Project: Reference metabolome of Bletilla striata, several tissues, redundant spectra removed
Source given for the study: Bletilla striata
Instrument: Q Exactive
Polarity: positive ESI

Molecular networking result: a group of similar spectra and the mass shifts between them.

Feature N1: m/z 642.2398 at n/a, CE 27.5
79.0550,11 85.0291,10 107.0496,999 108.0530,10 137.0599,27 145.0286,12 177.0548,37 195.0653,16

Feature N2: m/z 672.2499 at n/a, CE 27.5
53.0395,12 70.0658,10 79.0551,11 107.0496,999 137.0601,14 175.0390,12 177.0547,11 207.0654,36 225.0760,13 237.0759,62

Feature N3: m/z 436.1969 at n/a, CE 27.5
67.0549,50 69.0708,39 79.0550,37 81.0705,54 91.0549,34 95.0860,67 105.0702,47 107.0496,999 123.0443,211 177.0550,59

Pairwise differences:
N2 - N1: 30.0101 (+CH2O)
N1 - N3: 206.0429 (+C7H10O7)

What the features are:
N1: Bletilloside A, COc1cc(C=CC(=O)OCc2ccc(OC3OC(CO)C(O)C(O)C3O)cc2)ccc1OC1OC(CO)C(O)C(O)C1O or a close isomer (C29H36O15, [M+NH4]+).
N2: Ion C30H42NO16+, likely [M+NH4]+ of C30H38O16; structure open.
N3: Ion C22H30NO8+, likely [M+NH4]+ of C22H26O8; structure open.
